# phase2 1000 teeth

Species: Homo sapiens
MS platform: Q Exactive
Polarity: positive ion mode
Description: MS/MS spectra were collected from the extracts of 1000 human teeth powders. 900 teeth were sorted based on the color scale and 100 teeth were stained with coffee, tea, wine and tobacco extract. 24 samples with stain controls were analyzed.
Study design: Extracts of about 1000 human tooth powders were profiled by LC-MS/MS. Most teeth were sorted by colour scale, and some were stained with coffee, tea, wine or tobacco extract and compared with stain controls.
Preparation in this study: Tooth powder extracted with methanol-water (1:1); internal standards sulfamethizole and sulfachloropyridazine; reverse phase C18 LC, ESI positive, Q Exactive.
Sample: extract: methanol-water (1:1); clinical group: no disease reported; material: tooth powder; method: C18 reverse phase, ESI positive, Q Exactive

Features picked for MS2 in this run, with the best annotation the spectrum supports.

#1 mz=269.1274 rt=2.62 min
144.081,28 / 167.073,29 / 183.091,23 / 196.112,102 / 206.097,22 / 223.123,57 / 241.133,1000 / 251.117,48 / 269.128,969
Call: Ion C16H17N2O2+, likely [M+H]+ of C16H16N2O2; structure open. (p = 0.96).
Chance of each structure for C16H16N2O2 [M+H]+: 1-butyl-9H-pyrido[3,4-b]indole-3-carboxylic acid, CCCCc1nc(C(=O)O)cc2c1[nH]c1ccccc12 0.35; CC(C)Cc1nc(C(=O)O)cc2c1[nH]c1ccccc12 (in silico) 0.12; none of these 0.53
Peak formulas, by exact mass: 196.112 C14H14N+; 223.123 C15H15N2+; 241.133 C15H17N2O+; 251.117 C16H15N2O+; 269.128 C16H17N2O2+ (precursor)

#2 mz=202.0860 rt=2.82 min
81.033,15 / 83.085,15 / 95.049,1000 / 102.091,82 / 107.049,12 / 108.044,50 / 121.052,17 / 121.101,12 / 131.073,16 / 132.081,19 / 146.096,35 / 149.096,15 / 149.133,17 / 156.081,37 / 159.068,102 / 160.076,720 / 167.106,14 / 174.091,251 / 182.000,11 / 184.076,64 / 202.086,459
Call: The ion is C12H12NO2+. (p = 0.99).
Peak formulas, by exact mass: 95.049 C6H7O+; 108.044 C6H6NO+; 159.068 C10H9NO+•; 160.076 C10H10NO+; 174.091 C11H12NO+; 184.076 C12H10NO+; 202.086 C12H12NO2+ (precursor)

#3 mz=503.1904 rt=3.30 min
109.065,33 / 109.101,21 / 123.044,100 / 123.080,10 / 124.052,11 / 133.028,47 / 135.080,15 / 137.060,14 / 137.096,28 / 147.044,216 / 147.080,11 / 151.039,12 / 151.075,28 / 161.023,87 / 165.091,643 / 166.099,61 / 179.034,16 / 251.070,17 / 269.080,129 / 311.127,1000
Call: Ion formula probably C26H31O10+. (p = 0.51).
Peak formulas, by exact mass: 123.044 C7H7O2+; 133.028 C8H5O2+; 147.044 C9H7O2+; 161.023 C9H5O3+; 165.091 C10H13O2+; 269.080 C16H13O4+; 311.127 C19H19O4+

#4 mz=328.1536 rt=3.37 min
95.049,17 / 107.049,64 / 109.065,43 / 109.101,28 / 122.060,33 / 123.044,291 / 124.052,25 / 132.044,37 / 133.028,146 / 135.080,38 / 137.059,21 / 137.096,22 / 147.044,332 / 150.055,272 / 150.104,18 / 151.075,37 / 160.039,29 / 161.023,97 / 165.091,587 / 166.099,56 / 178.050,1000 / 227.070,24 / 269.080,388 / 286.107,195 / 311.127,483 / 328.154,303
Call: The ion is C19H22NO4+. (p = 1.00).
Peak formulas, by exact mass: 107.049 C7H7O+; 109.065 C7H9O+; 123.044 C7H7O2+; 133.028 C8H5O2+; 147.044 C9H7O2+; 150.055 C8H8NO2+; 161.023 C9H5O3+; 165.091 C10H13O2+; 178.050 C9H8NO3+; 269.080 C16H13O4+; 286.107 C16H16NO4+; 311.127 C19H19O4+; 328.154 C19H22NO4+ (precursor)

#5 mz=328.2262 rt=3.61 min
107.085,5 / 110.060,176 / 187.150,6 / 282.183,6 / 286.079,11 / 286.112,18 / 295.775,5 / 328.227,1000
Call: The ion is C21H30NO2+. (p = 0.99).
Chance of each structure for C21H29NO2 [M+H]+: Norelgestromin, C#CC1(O)CCC2C3CCC4=CC(=NO)CCC4C3CCC21CC 0.10; none of these 0.90
Peak formulas, by exact mass: 110.060 C6H8NO+; 328.227 C21H30NO2+ (precursor)

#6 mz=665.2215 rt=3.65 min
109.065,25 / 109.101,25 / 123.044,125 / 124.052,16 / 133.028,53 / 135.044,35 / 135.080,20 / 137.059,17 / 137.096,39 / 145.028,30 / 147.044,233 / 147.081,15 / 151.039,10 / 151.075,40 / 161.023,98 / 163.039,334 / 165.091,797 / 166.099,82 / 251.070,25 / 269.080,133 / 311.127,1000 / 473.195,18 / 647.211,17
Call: Best formula C35H36O13 as [M+H]+; not identified further.
Peak formulas, by exact mass: 123.044 C7H7O2+; 133.028 C8H5O2+; 147.044 C9H7O2+; 161.023 C9H5O3+; 163.039 C9H7O3+; 165.091 C10H13O2+; 269.080 C16H13O4+; 311.127 C19H19O4+
